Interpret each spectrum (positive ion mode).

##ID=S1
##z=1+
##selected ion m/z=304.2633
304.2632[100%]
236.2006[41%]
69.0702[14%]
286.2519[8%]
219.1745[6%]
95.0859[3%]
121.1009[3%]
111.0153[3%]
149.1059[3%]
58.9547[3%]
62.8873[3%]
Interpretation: Likely formula C20H33NO ([M+H]+, ion C20H34NO+). Confidence 0.73. Elutes at 4.5 min.
Peaks: 304.2632 precursor | 286.2519 C20H32N+ (loss of H2O) | 236.2006 C15H26NO+ (loss of C5H8) | 219.1745 C15H23O+ (loss of C5H11N) | 121.1009 C9H13+ | 95.0859 C7H11+ | 69.0702 C5H9+

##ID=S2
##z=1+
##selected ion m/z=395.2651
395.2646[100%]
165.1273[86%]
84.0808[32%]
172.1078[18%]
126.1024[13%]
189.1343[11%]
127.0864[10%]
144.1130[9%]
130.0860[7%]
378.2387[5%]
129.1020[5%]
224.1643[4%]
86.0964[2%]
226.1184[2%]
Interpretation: Likely formula C20H34N4O4 ([M+H]+, ion C20H35N4O4+). Likely class: Carboxylic acids and derivatives. Confidence 0.75. Elutes at 4.5 min.
Peaks: 395.2646 precursor | 378.2387 C20H32N3O4+ (loss of NH3) | 224.1643 C13H22NO2+ | 189.1343 C7H17N4O2+ | 172.1078 C7H14N3O2+ | 165.1273 C11H17O+ | 144.1130 C6H14N3O+ | 130.0860 C6H12NO2+ | 129.1020 C6H13N2O+ | 127.0864 C6H11N2O+ | 126.1024 C6H12N3+ | 84.0808 C5H10N+

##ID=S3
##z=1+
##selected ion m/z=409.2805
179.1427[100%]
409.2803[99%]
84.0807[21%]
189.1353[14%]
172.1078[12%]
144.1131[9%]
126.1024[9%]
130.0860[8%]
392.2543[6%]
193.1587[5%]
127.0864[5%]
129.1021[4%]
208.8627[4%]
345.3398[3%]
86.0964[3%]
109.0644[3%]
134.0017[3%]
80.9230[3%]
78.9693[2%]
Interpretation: Tentative composition C21H37N4O4+. Confidence 0.61. Elutes at 4.7 min.
Peaks: 409.2803 precursor | 392.2543 C21H34N3O4+ (loss of NH3) | 193.1587 C13H21O+ | 189.1353 C7H17N4O2+ | 179.1427 C12H19O+ | 172.1078 C7H14N3O2+ | 144.1131 C6H14N3O+ | 130.0860 C6H12NO2+ | 127.0864 C6H11N2O+ | 126.1024 C6H12N3+ | 84.0807 C5H10N+

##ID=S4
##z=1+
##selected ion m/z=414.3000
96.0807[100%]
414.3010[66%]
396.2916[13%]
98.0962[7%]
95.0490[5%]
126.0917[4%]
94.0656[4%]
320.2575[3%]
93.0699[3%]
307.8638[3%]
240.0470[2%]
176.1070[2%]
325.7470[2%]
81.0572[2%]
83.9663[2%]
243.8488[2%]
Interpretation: Composition C26H40NO3+; not identified further. Confidence 0.99. Elutes at 4.7 min.
Peaks: 414.3010 precursor | 126.0917 C7H12NO+ | 98.0962 C6H12N+ | 96.0807 C6H10N+ | 95.0490 C6H7O+

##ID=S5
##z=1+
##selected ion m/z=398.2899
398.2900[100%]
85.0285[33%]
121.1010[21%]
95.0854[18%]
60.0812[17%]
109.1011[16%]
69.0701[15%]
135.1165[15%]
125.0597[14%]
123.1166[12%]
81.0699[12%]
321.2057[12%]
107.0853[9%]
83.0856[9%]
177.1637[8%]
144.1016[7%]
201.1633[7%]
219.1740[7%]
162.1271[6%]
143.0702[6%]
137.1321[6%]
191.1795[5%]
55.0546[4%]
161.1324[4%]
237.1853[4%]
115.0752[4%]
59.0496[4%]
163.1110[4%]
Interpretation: CAR 15:2;O, C22H39NO5, [M+H]+; acylcarnitine by its class-specific fragments. Elutes at 4.7 min.
Peaks: 398.2900 precursor | 321.2057 C19H29O4+ (loss of C3H11NO) | 237.1853 C15H25O2+ | 219.1740 C15H23O+ | 201.1633 C15H21+ | 191.1795 C14H23+ | 177.1637 C13H21+ | 163.1110 C11H15O+ | 162.1271 C11H16N+ | 161.1324 C12H17+ | 144.1016 C7H14NO2+ | 143.0702 C7H11O3+ | 137.1321 C10H17+ | 135.1165 C10H15+ | 125.0597 C7H9O2+ | 123.1166 C9H15+ | 121.1010 C9H13+ | 115.0752 C6H11O2+ | 109.1011 C8H13+ | 107.0853 C8H11+ | 95.0854 C7H11+ | 85.0285 C4H5O2+ | 83.0856 C6H11+ | 81.0699 C6H9+ | 69.0701 C5H9+ | 60.0812 C3H10N+ | 59.0496 C3H7O+ | 55.0546 C4H7+

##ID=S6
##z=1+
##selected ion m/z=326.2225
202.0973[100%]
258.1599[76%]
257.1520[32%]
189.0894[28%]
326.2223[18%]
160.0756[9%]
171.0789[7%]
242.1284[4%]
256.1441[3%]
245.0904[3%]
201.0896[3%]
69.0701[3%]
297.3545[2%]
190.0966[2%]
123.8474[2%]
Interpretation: Likely formula C20H27N3O ([M+H]+, ion C20H28N3O+). Confidence 0.82. Elutes at 4.7 min.
Peaks: 326.2223 precursor | 258.1599 C15H20N3O+ (loss of C5H8) | 257.1520 C15H19N3O+• | 202.0973 C11H12N3O+ | 189.0894 C10H11N3O+• | 160.0756 C10H10NO+

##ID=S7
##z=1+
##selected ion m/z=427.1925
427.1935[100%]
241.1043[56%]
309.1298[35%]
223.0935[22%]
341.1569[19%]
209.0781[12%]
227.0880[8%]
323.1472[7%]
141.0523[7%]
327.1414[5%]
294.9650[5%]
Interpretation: Likely formula C19H32O9 ([M+Na]+, ion C19H32NaO9+). Confidence 0.99. Elutes at 4.7 min.
Peaks: 427.1935 precursor | 341.1569 C15H26NaO7+ (loss of C4H6O2) | 327.1414 C14H24NaO7+ | 309.1298 C14H22NaO6+ | 241.1043 C10H18NaO5+ | 227.0880 C9H16NaO5+ | 223.0935 C10H16NaO4+ | 209.0781 C9H14NaO4+ | 141.0523 C5H10NaO3+

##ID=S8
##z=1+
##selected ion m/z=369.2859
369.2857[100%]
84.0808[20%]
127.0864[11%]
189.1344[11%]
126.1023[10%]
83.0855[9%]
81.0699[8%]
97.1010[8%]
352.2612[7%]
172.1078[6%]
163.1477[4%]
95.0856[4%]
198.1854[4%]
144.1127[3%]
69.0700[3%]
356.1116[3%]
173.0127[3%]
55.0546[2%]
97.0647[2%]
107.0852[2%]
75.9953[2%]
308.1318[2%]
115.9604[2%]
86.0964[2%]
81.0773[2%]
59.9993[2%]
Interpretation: Likely formula C19H36N4O3 ([M+H]+, ion C19H37N4O3+). Confidence 0.83. Elutes at 4.7 min.
Peaks: 369.2857 precursor | 198.1854 C12H24NO+ | 189.1344 C7H17N4O2+ | 172.1078 C7H14N3O2+ | 163.1477 C12H19+ | 144.1127 C6H14N3O+ | 127.0864 C6H11N2O+ | 126.1023 C6H12N3+ | 107.0852 C8H11+ | 97.1010 C7H13+ | 97.0647 C6H9O+ | 95.0856 C7H11+ | 86.0964 C5H12N+ | 84.0808 C5H10N+ | 83.0855 C6H11+ | 81.0699 C6H9+ | 69.0700 C5H9+ | 55.0546 C4H7+

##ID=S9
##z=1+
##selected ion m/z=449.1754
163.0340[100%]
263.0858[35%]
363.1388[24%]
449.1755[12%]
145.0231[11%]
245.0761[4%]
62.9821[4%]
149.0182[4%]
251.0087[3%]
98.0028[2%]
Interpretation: No annotation. Elutes at 4.8 min.

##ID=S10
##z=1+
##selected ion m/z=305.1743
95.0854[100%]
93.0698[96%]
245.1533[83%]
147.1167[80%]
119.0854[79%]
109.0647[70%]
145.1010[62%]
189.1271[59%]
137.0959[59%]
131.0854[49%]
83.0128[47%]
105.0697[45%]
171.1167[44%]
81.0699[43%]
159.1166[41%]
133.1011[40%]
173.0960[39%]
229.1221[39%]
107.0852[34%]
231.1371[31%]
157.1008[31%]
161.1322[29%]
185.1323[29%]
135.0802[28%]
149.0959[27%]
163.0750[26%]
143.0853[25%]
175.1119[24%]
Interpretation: Composition C18H25O4+; not identified further. Confidence 1.00. Elutes at 4.8 min.
Peaks: 245.1533 C16H21O2+ (loss of C2H4O2) | 231.1371 C15H19O2+ (loss of C3H6O2) | 229.1221 C15H17O2+ (loss of C3H8O2) | 189.1271 C13H17O+ | 185.1323 C14H17+ | 175.1119 C12H15O+ | 173.0960 C12H13O+ | 171.1167 C13H15+ | 163.0750 C10H11O2+ | 161.1322 C12H17+ | 159.1166 C12H15+ | 157.1008 C12H13+ | 149.0959 C10H13O+ | 147.1167 C11H15+ | 145.1010 C11H13+ | 143.0853 C11H11+ | 137.0959 C9H13O+ | 135.0802 C9H11O+ | 133.1011 C10H13+ | 131.0854 C10H11+ | 119.0854 C9H11+ | 109.0647 C7H9O+ | 107.0852 C8H11+ | 105.0697 C8H9+ | 95.0854 C7H11+ | 93.0698 C7H9+ | 83.0128 C4H3O2+ | 81.0699 C6H9+

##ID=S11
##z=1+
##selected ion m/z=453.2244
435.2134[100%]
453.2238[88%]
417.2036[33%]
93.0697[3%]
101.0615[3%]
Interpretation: Composition C25H34NaO6+; not identified further. Another ion of the same compound would help confirm this. Confidence 0.95. Elutes at 4.9 min.
Peaks: 453.2238 precursor | 435.2134 C25H32NaO5+ (loss of H2O)

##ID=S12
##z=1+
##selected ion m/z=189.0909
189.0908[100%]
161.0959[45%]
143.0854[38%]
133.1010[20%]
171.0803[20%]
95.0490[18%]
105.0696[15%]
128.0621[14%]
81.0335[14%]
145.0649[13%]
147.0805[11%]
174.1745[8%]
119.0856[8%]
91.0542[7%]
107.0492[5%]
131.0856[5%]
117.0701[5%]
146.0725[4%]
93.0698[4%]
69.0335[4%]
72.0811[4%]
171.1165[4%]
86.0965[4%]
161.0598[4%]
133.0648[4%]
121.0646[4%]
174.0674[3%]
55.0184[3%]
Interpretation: Composition C12H13O2+; not identified further. Confidence 1.00. Elutes at 4.9 min.
Peaks: 189.0908 precursor | 171.0803 C12H11O+ (loss of H2O) | 161.0959 C11H13O+ (loss of CO) | 161.0598 C10H9O2+ (loss of C2H4) | 147.0805 C10H11O+ (loss of C2H2O) | 145.0649 C10H9O+ (loss of C2H4O) | 143.0854 C11H11+ (loss of CH2O2) | 133.1010 C10H13+ (loss of C2O2) | 133.0648 C9H9O+ (loss of C3H4O) | 131.0856 C10H11+ (loss of C2H2O2) | 128.0621 C10H8+• | 121.0646 C8H9O+ (loss of C4H4O) | 119.0856 C9H11+ (loss of C3H2O2) | 117.0701 C9H9+ (loss of C3H4O2) | 107.0492 C7H7O+ (loss of C5H6O) | 105.0696 C8H9+ (loss of C4H4O2) | 95.0490 C6H7O+ (loss of C6H6O) | 93.0698 C7H9+ (loss of C5H4O2) | 91.0542 C7H7+ (loss of C5H6O2) | 81.0335 C5H5O+ | 69.0335 C4H5O+ | 55.0184 C3H3O+

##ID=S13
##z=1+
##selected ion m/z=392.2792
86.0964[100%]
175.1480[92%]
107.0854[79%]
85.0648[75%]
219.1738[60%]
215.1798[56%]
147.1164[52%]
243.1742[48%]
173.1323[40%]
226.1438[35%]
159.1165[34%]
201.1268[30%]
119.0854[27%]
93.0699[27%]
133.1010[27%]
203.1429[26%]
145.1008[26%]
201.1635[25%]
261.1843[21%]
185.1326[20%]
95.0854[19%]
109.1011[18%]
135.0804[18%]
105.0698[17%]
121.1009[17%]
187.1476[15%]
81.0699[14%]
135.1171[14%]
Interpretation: Composition C23H38NO4+; not identified further. Confidence 1.00. Elutes at 5.0 min.
Peaks: 261.1843 C17H25O2+ | 243.1742 C17H23O+ | 226.1438 C12H20NO3+ | 219.1738 C15H23O+ | 215.1798 C16H23+ | 203.1429 C14H19O+ | 201.1635 C15H21+ | 201.1268 C14H17O+ | 187.1476 C14H19+ | 185.1326 C14H17+ | 175.1480 C13H19+ | 173.1323 C13H17+ | 159.1165 C12H15+ | 147.1164 C11H15+ | 145.1008 C11H13+ | 135.1171 C10H15+ | 135.0804 C9H11O+ | 133.1010 C10H13+ | 121.1009 C9H13+ | 119.0854 C9H11+ | 109.1011 C8H13+ | 107.0854 C8H11+ | 105.0698 C8H9+ | 95.0854 C7H11+ | 93.0699 C7H9+ | 86.0964 C5H12N+ | 85.0648 C5H9O+ | 81.0699 C6H9+

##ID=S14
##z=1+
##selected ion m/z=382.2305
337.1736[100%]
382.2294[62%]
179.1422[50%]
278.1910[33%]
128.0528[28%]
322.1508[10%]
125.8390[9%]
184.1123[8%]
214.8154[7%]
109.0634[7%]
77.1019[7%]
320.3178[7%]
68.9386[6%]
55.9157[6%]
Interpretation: Composition C23H32N3S+; not identified further. Likely class: Indoles and derivatives. Confidence 0.92. Elutes at 5.0 min.
Peaks: 382.2294 precursor | 337.1736 C21H25N2S+ (loss of C2H7N) | 278.1910 C20H24N+ | 184.1123 C13H14N+ | 179.1422 C10H17N3+• | 128.0528 C6H10NS+

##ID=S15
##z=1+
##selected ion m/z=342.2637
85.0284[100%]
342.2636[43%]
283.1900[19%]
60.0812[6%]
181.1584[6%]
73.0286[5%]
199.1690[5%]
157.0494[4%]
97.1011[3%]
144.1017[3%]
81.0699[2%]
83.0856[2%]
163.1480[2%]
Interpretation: Fragments are those of a acylcarnitine. Mass fits CAR 12:1, C19H35NO4, as [M+H]+. Elutes at 5.0 min.
Peaks: 342.2636 precursor | 283.1900 C16H27O4+ (loss of C3H9N) | 199.1690 C12H23O2+ | 181.1584 C12H21O+ | 85.0284 C4H5O2+ | 73.0286 C3H5O2+ | 60.0812 C3H10N+

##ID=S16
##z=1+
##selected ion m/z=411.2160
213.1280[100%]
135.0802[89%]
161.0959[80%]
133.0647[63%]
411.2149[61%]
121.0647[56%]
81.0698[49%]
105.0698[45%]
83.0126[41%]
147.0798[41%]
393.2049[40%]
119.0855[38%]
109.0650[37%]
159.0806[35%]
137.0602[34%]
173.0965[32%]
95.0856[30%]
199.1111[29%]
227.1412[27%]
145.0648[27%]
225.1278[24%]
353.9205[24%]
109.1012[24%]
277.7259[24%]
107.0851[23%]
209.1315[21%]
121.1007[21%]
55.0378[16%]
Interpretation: Tentative composition C25H31O5+. Confidence 0.88. Elutes at 5.1 min.
Peaks: 411.2149 precursor | 393.2049 C25H29O4+ (loss of H2O) | 225.1278 C16H17O+ | 213.1280 C15H17O+ | 209.1315 C16H17+ | 199.1111 C14H15O+ | 173.0965 C12H13O+ | 161.0959 C11H13O+ | 159.0806 C11H11O+ | 147.0798 C10H11O+ | 145.0648 C10H9O+ | 137.0602 C8H9O2+ | 135.0802 C9H11O+ | 133.0647 C9H9O+ | 121.1007 C9H13+ | 121.0647 C8H9O+ | 119.0855 C9H11+ | 109.1012 C8H13+ | 109.0650 C7H9O+ | 107.0851 C8H11+ | 105.0698 C8H9+ | 95.0856 C7H11+ | 83.0126 C4H3O2+ | 81.0698 C6H9+

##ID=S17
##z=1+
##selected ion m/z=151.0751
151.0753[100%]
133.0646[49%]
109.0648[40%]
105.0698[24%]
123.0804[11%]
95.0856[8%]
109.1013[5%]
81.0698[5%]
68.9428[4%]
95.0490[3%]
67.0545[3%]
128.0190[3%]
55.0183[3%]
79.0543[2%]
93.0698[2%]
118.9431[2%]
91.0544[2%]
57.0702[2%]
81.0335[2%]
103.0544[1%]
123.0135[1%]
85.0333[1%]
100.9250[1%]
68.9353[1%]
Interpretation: Composition C9H11O2+; not identified further. Confidence 1.00. Elutes at 5.2 min.
Peaks: 151.0753 precursor | 133.0646 C9H9O+ (loss of H2O) | 123.0804 C8H11O+ (loss of CO) | 109.0648 C7H9O+ (loss of C2H2O) | 105.0698 C8H9+ (loss of CH2O2) | 95.0856 C7H11+ (loss of C2O2) | 95.0490 C6H7O+ (loss of C3H4O) | 93.0698 C7H9+ (loss of C2H2O2) | 81.0698 C6H9+ (loss of C3H2O2) | 79.0543 C6H7+ (loss of C3H4O2) | 67.0545 C5H7+ (loss of C4H4O2) | 55.0183 C3H3O+ (loss of C6H8O)

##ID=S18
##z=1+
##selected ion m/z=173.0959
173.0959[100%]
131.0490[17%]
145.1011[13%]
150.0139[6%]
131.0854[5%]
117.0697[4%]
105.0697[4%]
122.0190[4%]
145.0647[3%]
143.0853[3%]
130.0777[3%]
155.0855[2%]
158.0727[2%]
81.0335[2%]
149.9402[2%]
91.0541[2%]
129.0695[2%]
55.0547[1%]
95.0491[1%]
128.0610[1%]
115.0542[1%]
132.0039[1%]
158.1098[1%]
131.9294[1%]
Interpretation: Composition C12H13O+; not identified further. Confidence 1.00. Elutes at 5.3 min.
Peaks: 173.0959 precursor | 158.0727 C11H10O+• | 155.0855 C12H11+ (loss of H2O) | 145.1011 C11H13+ (loss of CO) | 145.0647 C10H9O+ (loss of C2H4) | 143.0853 C11H11+ (loss of CH2O) | 131.0854 C10H11+ (loss of C2H2O) | 131.0490 C9H7O+ (loss of C3H6) | 130.0777 C10H10+• | 129.0695 C10H9+ (loss of C2H4O) | 117.0697 C9H9+ (loss of C3H4O) | 105.0697 C8H9+ (loss of C4H4O) | 95.0491 C6H7O+ (loss of C6H6) | 91.0541 C7H7+ (loss of C5H6O) | 81.0335 C5H5O+ (loss of C7H8) | 55.0547 C4H7+

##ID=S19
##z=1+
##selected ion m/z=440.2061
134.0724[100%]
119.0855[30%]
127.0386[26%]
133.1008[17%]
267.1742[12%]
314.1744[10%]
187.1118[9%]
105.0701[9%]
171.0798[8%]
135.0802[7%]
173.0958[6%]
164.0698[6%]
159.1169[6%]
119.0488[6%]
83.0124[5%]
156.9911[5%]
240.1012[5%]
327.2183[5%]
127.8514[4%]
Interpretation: Tentative composition C25H30NO6+. Confidence 0.65. Elutes at 5.3 min.
Peaks: 314.1744 C19H24NO3+ | 267.1742 C19H23O+ | 240.1012 C15H14NO2+ | 187.1118 C13H15O+ | 173.0958 C12H13O+ | 171.0798 C12H11O+ | 164.0698 C9H10NO2+ | 159.1169 C12H15+ | 135.0802 C9H11O+ | 134.0724 C9H10O+• | 133.1008 C10H13+ | 127.0386 C6H7O3+ | 119.0855 C9H11+ | 119.0488 C8H7O+ | 105.0701 C8H9+ | 83.0124 C4H3O2+

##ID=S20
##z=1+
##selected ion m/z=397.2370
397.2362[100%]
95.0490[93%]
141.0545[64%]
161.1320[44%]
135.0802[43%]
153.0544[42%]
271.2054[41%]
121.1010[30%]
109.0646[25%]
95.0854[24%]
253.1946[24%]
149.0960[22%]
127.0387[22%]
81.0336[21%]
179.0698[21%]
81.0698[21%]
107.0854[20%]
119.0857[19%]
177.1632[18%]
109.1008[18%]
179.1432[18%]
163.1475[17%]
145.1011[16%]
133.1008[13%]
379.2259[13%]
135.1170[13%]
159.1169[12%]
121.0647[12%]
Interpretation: Composition C25H33O4+; not identified further. Likely class: Prenol lipids. Confidence 1.00. Elutes at 5.3 min.
Peaks: 397.2362 precursor | 379.2259 C25H31O3+ (loss of H2O) | 271.2054 C19H27O+ | 253.1946 C19H25+ | 179.1432 C12H19O+ | 179.0698 C10H11O3+ | 177.1632 C13H21+ | 163.1475 C12H19+ | 161.1320 C12H17+ | 159.1169 C12H15+ | 153.0544 C8H9O3+ | 149.0960 C10H13O+ | 145.1011 C11H13+ | 141.0545 C7H9O3+ | 135.1170 C10H15+ | 135.0802 C9H11O+ | 133.1008 C10H13+ | 127.0387 C6H7O3+ | 121.1010 C9H13+ | 121.0647 C8H9O+ | 119.0857 C9H11+ | 109.1008 C8H13+ | 109.0646 C7H9O+ | 107.0854 C8H11+ | 95.0854 C7H11+ | 95.0490 C6H7O+ | 81.0698 C6H9+ | 81.0336 C5H5O+

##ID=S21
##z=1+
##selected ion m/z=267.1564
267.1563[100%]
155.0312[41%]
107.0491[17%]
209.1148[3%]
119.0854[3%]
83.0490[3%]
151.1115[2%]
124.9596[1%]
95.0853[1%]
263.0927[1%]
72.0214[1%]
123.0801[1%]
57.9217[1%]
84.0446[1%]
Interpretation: Likely formula C13H24O4 ([M+Na]+, ion C13H24NaO4+). Confidence 0.93. Elutes at 5.3 min.
Peaks: 267.1563 precursor | 209.1148 C10H18NaO3+ (loss of C3H6O) | 155.0312 C5H8NaO4+ | 151.1115 C10H15O+ | 119.0854 C9H11+ | 107.0491 C7H7O+ | 83.0490 C5H7O+

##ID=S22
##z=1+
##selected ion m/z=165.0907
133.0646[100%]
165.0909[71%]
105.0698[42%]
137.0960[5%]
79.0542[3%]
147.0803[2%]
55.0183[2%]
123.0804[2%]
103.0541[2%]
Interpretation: Composition C10H13O2+; not identified further. Likely class: Phenols. Confidence 1.00. Elutes at 5.6 min.
Peaks: 165.0909 precursor | 137.0960 C9H13O+ (loss of CO) | 133.0646 C9H9O+ (loss of CH4O) | 105.0698 C8H9+ (loss of C2H4O2)

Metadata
Source given for the study: environmental samples
MS platform: Q Exactive
Preparation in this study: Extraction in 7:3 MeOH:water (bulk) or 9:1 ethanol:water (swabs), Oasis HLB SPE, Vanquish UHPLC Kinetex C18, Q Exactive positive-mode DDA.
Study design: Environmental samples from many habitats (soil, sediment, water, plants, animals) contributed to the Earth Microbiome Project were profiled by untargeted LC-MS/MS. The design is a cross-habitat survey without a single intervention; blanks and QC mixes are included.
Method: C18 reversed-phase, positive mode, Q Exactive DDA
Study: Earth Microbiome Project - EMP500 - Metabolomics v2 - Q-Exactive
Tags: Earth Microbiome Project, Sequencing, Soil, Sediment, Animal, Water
